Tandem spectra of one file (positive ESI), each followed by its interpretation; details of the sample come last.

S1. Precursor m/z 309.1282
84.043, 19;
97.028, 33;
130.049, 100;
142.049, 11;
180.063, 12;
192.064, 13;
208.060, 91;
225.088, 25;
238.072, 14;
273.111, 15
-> C11H21N2O8+; most likely C11H20N2O8 as [M+H]+. No structure assigned. Likely class: Carboxylic acids and derivatives. Confidence 0.97. Elutes at 413 s.
Peaks:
- 84.043 C4H6NO+
- 97.028 C5H5O2+
- 130.049 C5H8NO3+
- 142.049 C6H8NO3+
- 180.063 C9H10NO3+
- 192.064 C10H10NO3+
- 208.060 C10H10NO4+
- 225.088 C10H13N2O4+ loss of CH8O4
- 238.072 C11H12NO5+ loss of H9NO3
Candidates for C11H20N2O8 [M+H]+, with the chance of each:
- NC(=O)CCC(NCC(=O)C(O)C(O)C(O)CO)C(=O)O, p=45%
- NC(=O)CCC(NC(C=O)C(O)C(O)C(O)CO)C(=O)O (in silico), p=3%
- none of these, p=52%

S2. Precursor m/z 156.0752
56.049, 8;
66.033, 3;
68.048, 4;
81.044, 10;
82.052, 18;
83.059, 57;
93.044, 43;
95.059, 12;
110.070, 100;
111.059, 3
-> [M+H]+ of histidine (C6H9N3O2); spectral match. n1c[nH]cc1CC(N)C(=O)O. Belongs to Organic acids and derivatives > Carboxylic acids and derivatives. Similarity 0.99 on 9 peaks. Elutes at 415 s.
Peaks:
- 56.049 C3H6N+
- 68.048 C4H6N+ loss of C2H4N2O2
- 81.044 C4H5N2+ loss of C2H5NO2
- 83.059 C4H7N2+ loss of C2H3NO2
- 93.044 C5H5N2+ loss of CH5NO2
- 95.059 C5H7N2+ loss of CH3NO2
- 110.070 C5H8N3+ histidine immonium

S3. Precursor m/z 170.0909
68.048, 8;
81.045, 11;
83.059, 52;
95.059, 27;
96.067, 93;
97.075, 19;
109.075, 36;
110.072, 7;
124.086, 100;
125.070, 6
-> Neutral formula C7H11N3O2 ([M+H]+); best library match 1-Methyl-L-histidine, SMILES Cn1cnc(CC(N)C(=O)O)c1. Alternative with the same formula: 3-methylhistidine (Cn1cncc1CC(N)C(=O)O). Compound class: Organic acids and derivatives / Carboxylic acids and derivatives. Elutes at 415 s.
Peaks:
- 68.048 C4H6N+
- 83.059 C4H7N2+ loss of C3H5NO2
- 95.059 C5H7N2+ loss of C2H5NO2
- 97.075 C5H9N2+ loss of C2H3NO2
- 109.075 C6H9N2+ loss of CH3NO2
- 124.086 C6H10N3+ loss of CH2O2
- 125.070 C6H9N2O+ loss of CH3NO

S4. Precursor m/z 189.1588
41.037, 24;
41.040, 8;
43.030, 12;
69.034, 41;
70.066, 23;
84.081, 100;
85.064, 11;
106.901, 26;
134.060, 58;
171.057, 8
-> The ion is C9H21N2O2+. Confidence 1.00. Elutes at 418 s.
Peaks:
- 41.037 C3H5+
- 69.034 C4H5O+
- 70.066 C4H8N+
- 84.081 C5H10N+
- 85.064 C5H9O+

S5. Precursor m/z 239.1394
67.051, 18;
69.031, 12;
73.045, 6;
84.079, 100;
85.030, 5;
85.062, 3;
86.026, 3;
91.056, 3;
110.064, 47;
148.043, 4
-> Unknown. Elutes at 426 s.

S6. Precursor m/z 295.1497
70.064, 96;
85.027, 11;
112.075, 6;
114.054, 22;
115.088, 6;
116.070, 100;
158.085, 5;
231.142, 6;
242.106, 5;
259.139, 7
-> C11H23N2O7+; most likely C11H22N2O7 as [M+H]+. No structure assigned. Confidence 0.95. Elutes at 428 s.
Peaks:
- 70.064 C4H8N+
- 85.027 C4H5O2+
- 112.075 C6H10NO+
- 114.054 C5H8NO2+
- 116.070 C5H10NO2+

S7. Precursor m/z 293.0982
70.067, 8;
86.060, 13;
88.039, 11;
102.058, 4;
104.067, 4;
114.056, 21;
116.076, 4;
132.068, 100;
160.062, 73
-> [M+H]+ of EDTA (C10H16N2O8); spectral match. O=C(O)CN(CCN(CC(=O)O)CC(=O)O)CC(=O)O. Class: Organic acids and derivatives > Carboxylic acids and derivatives. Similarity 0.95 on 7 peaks. Elutes at 429 s.
Peaks:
- 86.060 C4H8NO+
- 88.039 C3H6NO2+
- 114.056 C5H8NO2+

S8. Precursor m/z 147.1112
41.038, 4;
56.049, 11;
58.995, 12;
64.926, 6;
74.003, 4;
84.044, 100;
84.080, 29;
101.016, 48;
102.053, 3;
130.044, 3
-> The ion is C6H15N2O2+. Confidence 1.00. Elutes at 449 s.
Peaks:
- 56.049 C3H6N+ loss of C3H9NO2
- 84.044 C4H6NO+ loss of C2H9NO
- 84.080 C5H10N+ loss of CH5NO2

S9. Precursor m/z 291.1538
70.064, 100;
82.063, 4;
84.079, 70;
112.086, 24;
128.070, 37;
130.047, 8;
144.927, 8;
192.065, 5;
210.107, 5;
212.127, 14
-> The ion is C12H23N2O6+. Another ion of the same compound would help confirm this. Confidence 0.96. Elutes at 450 s.
Peaks:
- 70.064 C4H8N+
- 82.063 C5H8N+
- 84.079 C5H10N+
- 128.070 C6H10NO2+
- 192.065 C10H10NO3+ loss of C2H13NO3
- 212.127 C11H18NO3+ loss of CH5NO3

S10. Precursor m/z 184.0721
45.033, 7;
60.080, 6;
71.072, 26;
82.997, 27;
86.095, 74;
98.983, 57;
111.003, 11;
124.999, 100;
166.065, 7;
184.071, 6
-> The ion is C5H15NO4P+. Confidence 1.00. Elutes at 455 s.
Peaks:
- 45.033 C2H5O+
- 60.080 C3H10N+
- 86.095 C5H12N+ loss of H3PO4
- 98.983 H4O4P+ loss of C5H11N
- 124.999 C2H6O4P+ loss of C3H9N
- 184.071 C5H15NO4P+ precursor

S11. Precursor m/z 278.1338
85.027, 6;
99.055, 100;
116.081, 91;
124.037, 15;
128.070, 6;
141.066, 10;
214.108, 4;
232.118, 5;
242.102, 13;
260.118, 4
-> C10H20N3O6+; most likely C10H19N3O6 as [M+H]+. No structure assigned. Confidence 0.96. Elutes at 458 s.
Peaks:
- 85.027 C4H5O2+
- 99.055 C4H7N2O+
- 116.081 C4H10N3O+
- 124.037 C6H6NO2+
- 128.070 C6H10NO2+
- 141.066 C6H9N2O2+

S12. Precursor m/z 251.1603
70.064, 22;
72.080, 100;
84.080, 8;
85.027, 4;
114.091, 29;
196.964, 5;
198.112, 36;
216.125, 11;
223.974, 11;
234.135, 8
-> C10H23N2O5+; most likely C10H22N2O5 as [M+H]+. No structure assigned. Likely class: Organooxygen compounds. Confidence 0.95. Elutes at 461 s.
Peaks:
- 70.064 C4H8N+
- 72.080 C4H10N+
- 84.080 C5H10N+
- 114.091 C6H12NO+
- 198.112 C10H16NO3+ loss of 2 H2O + NH3
- 234.135 C10H20NO5+ loss of NH3
Candidates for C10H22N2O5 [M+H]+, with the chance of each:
- NCCCCNCC(=O)C(O)C(O)C(O)CO (in silico), p=5%
- NCCCCNC1C(O)OC(CO)C(O)C1O (in silico), p=4%
- NCCCCNCC1(O)OC(CO)C(O)C1O (in silico), p=4%
- NCCCCNC(C=O)C(O)C(O)C(O)CO (in silico), p=3%
- none of these, p=84%

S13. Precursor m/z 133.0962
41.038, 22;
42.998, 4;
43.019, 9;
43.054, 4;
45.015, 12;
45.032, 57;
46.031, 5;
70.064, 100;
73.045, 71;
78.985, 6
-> C5H13N2O2+; most likely C5H12N2O2 as [M+H]+. No structure assigned. Likely class: Carboxylic acids and derivatives. Confidence 1.00. Elutes at 465 s.
Peaks:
- 41.038 C3H5+ loss of C2H8N2O2
- 43.019 C2H3O+ loss of C3H10N2O
- 43.054 C3H7+ loss of C2H6N2O2
- 45.032 C2H5O+ loss of C3H8N2O
- 70.064 C4H8N+ loss of CH5NO2
Candidates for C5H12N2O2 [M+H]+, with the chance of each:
- Ornithine, NCCCC(N)C(=O)O, p=26%
- none of these, p=74%

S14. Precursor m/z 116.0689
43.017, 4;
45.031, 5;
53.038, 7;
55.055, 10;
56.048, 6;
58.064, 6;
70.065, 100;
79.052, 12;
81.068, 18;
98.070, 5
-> The ion is C5H10NO2+. Confidence 1.00. Elutes at 467 s.
Peaks:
- 53.038 C4H5+ loss of CH5NO2
- 55.055 C4H7+ loss of CH3NO2
- 56.048 C3H6N+ loss of C2H4O2
- 58.064 C3H8N+ loss of C2H2O2
- 70.065 C4H8N+ loss of CH2O2

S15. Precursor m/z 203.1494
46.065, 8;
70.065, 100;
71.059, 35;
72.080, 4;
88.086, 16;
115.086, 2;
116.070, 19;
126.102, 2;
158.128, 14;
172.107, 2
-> C8H19N4O2+; most likely C8H18N4O2 as [M+H]+. No structure assigned. Likely class: Carboxylic acids and derivatives. Confidence 0.99. Elutes at 467 s.
Peaks:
- 46.065 C2H8N+
- 70.065 C4H8N+
- 71.059 C3H7N2+
- 88.086 C3H10N3+
- 116.070 C5H10NO2+ loss of C3H9N3
- 158.128 C7H16N3O+ loss of CH3NO

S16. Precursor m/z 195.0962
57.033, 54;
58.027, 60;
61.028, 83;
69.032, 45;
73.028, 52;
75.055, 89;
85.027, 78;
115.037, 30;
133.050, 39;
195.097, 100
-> C6H15N2O5+; most likely C6H14N2O5 as [M+H]+. No structure assigned. Confidence 0.96. Elutes at 468 s.
Peaks:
- 57.033 C3H5O+
- 58.027 C2H4NO+
- 61.028 C2H5O2+
- 69.032 C4H5O+
- 73.028 C3H5O2+
- 75.055 C2H7N2O+
- 85.027 C4H5O2+
- 115.037 C5H7O3+ loss of CH8N2O2
- 133.050 C5H9O4+ loss of CH6N2O
- 195.097 C6H15N2O5+ precursor

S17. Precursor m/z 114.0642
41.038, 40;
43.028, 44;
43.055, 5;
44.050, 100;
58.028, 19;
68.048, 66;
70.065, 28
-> C4H8N3O+; most likely C4H7N3O as [M+H]+. No structure assigned. Confidence 0.96. Elutes at 469 s.
Peaks:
- 41.038 C3H5+ loss of CH3N3O
- 43.055 C3H7+ loss of CHN3O
- 44.050 C2H6N+ loss of C2H2N2O
- 58.028 C2H4NO+ loss of C2H4N2
Candidates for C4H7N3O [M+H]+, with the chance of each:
- Creatinine, CN1CC(=O)NC1=N, p=33%
- none of these, p=67%

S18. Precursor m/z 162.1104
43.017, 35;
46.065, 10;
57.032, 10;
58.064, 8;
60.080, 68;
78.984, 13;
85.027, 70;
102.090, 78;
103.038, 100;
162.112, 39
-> The ion is C7H16NO3+. Likely class: Organonitrogen compounds. Confidence 1.00. Elutes at 472 s.
Peaks:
- 43.017 C2H3O+
- 46.065 C2H8N+
- 57.032 C3H5O+
- 58.064 C3H8N+
- 60.080 C3H10N+
- 85.027 C4H5O2+ loss of C3H11NO
- 102.090 C5H12NO+ loss of C2H4O2
- 103.038 C4H7O3+ loss of C3H9N
- 162.112 C7H16NO3+ precursor

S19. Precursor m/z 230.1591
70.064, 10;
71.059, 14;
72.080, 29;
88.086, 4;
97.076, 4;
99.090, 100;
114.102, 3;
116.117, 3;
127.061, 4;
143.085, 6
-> The ion is C9H20N5O2+. Another ion of the same compound would help confirm this. Confidence 0.90. Elutes at 475 s.
Peaks:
- 70.064 C4H8N+
- 71.059 C3H7N2+
- 72.080 C4H10N+
- 97.076 C5H9N2+
- 99.090 C5H11N2+

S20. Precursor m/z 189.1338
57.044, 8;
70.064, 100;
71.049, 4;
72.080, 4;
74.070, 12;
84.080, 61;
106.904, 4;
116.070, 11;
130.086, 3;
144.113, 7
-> The ion is C7H17N4O2+. Likely class: Carboxylic acids and derivatives. Confidence 1.00. Elutes at 476 s.
Peaks:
- 57.044 C2H5N2+
- 70.064 C4H8N+
- 84.080 C5H10N+
- 116.070 C5H10NO2+ loss of C2H7N3
- 144.113 C6H14N3O+ loss of CH3NO

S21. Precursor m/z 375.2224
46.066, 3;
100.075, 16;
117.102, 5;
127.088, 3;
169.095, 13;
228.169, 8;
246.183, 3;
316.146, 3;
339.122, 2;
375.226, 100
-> The ion is C16H31N4O6+. Likely class: Carboxylic acids and derivatives. Confidence 0.93. Elutes at 482 s.
Peaks:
- 46.066 C2H8N+
- 100.075 C5H10NO+
- 117.102 C5H13N2O+
- 169.095 C8H13N2O2+
- 228.169 C11H22N3O2+
- 316.146 C13H22N3O6+ loss of C3H9N
- 375.226 C16H31N4O6+ precursor

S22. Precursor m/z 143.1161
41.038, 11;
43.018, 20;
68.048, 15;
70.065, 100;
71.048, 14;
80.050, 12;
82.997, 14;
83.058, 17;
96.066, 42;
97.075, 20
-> The ion is C7H15N2O+. Confidence 0.99. Elutes at 484 s.
Peaks:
- 41.038 C3H5+
- 43.018 C2H3O+
- 68.048 C4H6N+ loss of C3H9NO
- 70.065 C4H8N+ loss of C3H7NO
- 71.048 C4H7O+ loss of C3H8N2
- 80.050 C5H6N+ loss of C2H9NO
- 97.075 C5H9N2+ loss of C2H6O

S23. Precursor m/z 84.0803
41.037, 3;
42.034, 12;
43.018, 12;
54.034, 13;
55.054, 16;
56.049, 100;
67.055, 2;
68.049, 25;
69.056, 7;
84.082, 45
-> The ion is C5H10N+. May be an in-source fragment. Confidence 1.00. Elutes at 494 s.
Peaks:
- 42.034 C2H4N+ loss of C3H6
- 54.034 C3H4N+ loss of C2H6
- 55.054 C4H7+ loss of CH3N
- 56.049 C3H6N+ loss of C2H4
- 68.049 C4H6N+ loss of CH4
- 84.082 C5H10N+ precursor

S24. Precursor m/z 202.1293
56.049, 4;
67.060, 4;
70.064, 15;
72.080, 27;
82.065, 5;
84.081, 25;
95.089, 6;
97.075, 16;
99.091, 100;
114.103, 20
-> Best ion formula, uncertain: C7H16N5O2+. Confidence 0.55. Elutes at 494 s.
Peaks:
- 70.064 C4H8N+
- 72.080 C4H10N+
- 82.065 C5H8N+
- 84.081 C5H10N+
- 97.075 C5H9N2+
- 99.091 C5H11N2+
- 114.103 C5H12N3+ loss of C2H4N2O2

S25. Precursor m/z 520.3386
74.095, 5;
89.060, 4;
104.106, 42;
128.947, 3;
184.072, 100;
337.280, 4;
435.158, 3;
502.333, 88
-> Fragments are those of a lysophosphatidylcholine. Mass fits LPC 18:2, C26H50NO7P, as [M+H]+. Elutes at 495 s.
Peaks:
- 74.095 C4H12N+
- 104.106 C5H14NO+
- 184.072 C5H15NO4P+

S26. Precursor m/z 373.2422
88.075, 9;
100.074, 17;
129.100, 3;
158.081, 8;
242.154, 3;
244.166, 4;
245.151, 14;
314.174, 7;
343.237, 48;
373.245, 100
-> The ion is C17H33N4O5+. Confidence 0.93. Elutes at 505 s.
Peaks:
- 88.075 C4H10NO+
- 100.074 C5H10NO+
- 129.100 C6H13N2O+
- 158.081 C7H12NO3+
- 242.154 C16H20NO+
- 244.166 C11H22N3O3+
- 343.237 C16H31N4O4+ loss of CH2O
- 373.245 C17H33N4O5+ precursor

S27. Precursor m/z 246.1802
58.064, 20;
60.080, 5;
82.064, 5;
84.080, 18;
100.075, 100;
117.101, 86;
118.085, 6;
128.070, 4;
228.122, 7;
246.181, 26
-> The ion is C11H24N3O3+. Likely class: Carboxylic acids and derivatives. Confidence 1.00. Elutes at 508 s.
Peaks:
- 58.064 C3H8N+
- 60.080 C3H10N+
- 82.064 C5H8N+
- 84.080 C5H10N+
- 100.075 C5H10NO+
- 117.101 C5H13N2O+
- 118.085 C5H12NO2+
- 128.070 C6H10NO2+
- 246.181 C11H24N3O3+ precursor
Candidates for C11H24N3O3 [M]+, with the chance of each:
- C[N+](C)(C)CC(=O)NCCCCC(N)C(=O)O, p=22%
- C[N+](C)(C)CC(=O)NC(CCCCN)C(=O)O (in silico), p=12%
- none of these, p=66%

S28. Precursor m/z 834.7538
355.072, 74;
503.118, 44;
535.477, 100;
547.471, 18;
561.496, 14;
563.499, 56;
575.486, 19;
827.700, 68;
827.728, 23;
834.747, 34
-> triacylglycerol; TG 49:2; C52H96O6; [M+NH4]+. Elutes at 582 s.
Peaks:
- 547.471 C35H63O4+
- 563.499 C36H67O4+
- 834.747 C52H100NO6+ precursor

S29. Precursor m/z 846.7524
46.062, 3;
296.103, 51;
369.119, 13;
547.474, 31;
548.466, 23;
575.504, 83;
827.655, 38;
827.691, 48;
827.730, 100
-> The ion is C53H100NO6+. Likely class: Glycerolipids. Confidence 0.98. Elutes at 582 s.
Peaks:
- 547.474 C35H63O4+
- 548.466 C34H62NO4+
- 575.504 C37H67O4+

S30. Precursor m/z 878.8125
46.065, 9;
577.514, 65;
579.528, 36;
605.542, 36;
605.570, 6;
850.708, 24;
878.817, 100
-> The ion is C55H108NO6+. Likely class: Glycerolipids. Confidence 1.00. Elutes at 582 s.
Peaks:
- 577.514 C37H69O4+
- 579.528 C37H71O4+
- 605.542 C39H73O4+
- 878.817 C55H108NO6+ precursor

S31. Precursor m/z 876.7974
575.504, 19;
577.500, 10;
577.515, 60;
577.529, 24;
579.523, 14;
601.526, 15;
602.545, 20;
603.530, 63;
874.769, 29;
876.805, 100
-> The ion is C55H106NO6+. Likely class: Glycerolipids. Confidence 0.98. Elutes at 584 s.
Peaks:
- 575.504 C37H67O4+
- 577.515 C37H69O4+
- 602.545 C39H72NO3+
- 603.530 C39H71O4+
- 876.805 C55H106NO6+ precursor

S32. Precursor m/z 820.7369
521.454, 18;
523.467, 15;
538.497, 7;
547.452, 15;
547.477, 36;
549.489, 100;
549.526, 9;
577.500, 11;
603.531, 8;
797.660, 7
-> The ion is C51H98NO6+. Likely class: Glycerolipids. Confidence 1.00. Elutes at 587 s.
Peaks:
- 521.454 C33H61O4+
- 523.467 C33H63O4+
- 549.489 C35H65O4+
- 549.526 C36H69O3+
- 603.531 C39H71O4+

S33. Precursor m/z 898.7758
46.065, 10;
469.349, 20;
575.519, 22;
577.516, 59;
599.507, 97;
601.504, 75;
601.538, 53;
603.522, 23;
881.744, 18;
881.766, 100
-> The ion is C57H104NO6+. Likely class: Glycerolipids. Confidence 0.99. Elutes at 588 s.
Peaks:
- 575.519 C34H71O6+
- 577.516 C37H69O4+
- 601.538 C36H73O6+
- 881.766 C57H101O6+ loss of NH3

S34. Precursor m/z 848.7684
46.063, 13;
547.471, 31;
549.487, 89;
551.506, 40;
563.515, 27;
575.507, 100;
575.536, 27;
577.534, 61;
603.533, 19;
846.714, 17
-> The ion is C53H102NO6+. Likely class: Glycerolipids. Confidence 1.00. Elutes at 589 s.
Peaks:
- 547.471 C35H63O4+
- 549.487 C35H65O4+
- 551.506 C35H67O4+
- 575.536 C38H71O3+
- 603.533 C39H71O4+

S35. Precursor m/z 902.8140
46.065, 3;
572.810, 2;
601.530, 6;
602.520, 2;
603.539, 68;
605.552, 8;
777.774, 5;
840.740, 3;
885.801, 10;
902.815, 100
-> The ion is C57H108NO6+. Likely class: Glycerolipids. Confidence 1.00. Elutes at 589 s.
Peaks:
- 605.552 C39H73O4+
- 902.815 C57H108NO6+ precursor

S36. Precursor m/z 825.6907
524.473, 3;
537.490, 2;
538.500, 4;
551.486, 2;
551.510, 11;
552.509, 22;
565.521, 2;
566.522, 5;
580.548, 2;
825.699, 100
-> Best ion formula, uncertain: C51H94NaO6+. Elutes at 590 s.
Peaks:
- 537.490 C34H65O4+
- 825.699 C51H94NaO6+ precursor

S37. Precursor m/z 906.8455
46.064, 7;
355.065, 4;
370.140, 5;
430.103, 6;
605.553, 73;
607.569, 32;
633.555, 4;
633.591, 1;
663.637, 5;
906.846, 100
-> Lipid: TG 54:1 (C57H108O6, [M+NH4]+). Elutes at 591 s.
Peaks:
- 46.064 C2H8N+
- 605.553 C39H73O4+
- 607.569 C39H75O4+
- 906.846 C57H112NO6+ precursor

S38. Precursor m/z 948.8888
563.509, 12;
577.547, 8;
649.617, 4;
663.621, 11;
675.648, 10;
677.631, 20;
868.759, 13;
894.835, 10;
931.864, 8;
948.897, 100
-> The ion is C60H118NO6+. Likely class: Glycerolipids. Confidence 0.96. Elutes at 596 s.
Peaks:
- 577.547 C38H73O3+
- 649.617 C42H81O4+
- 663.621 C43H83O4+
- 931.864 C60H115O6+ loss of NH3
- 948.897 C60H118NO6+ precursor

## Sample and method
Preparation in this study: UPLC-QTOF-MS of vinegar, positive mode.
Study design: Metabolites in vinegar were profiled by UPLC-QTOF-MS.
Sample metadata: run type: pooled QC; method: positive mode UPLC-QTOF
Title: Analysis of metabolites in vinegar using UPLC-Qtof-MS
Tags: vinegar
MassIVE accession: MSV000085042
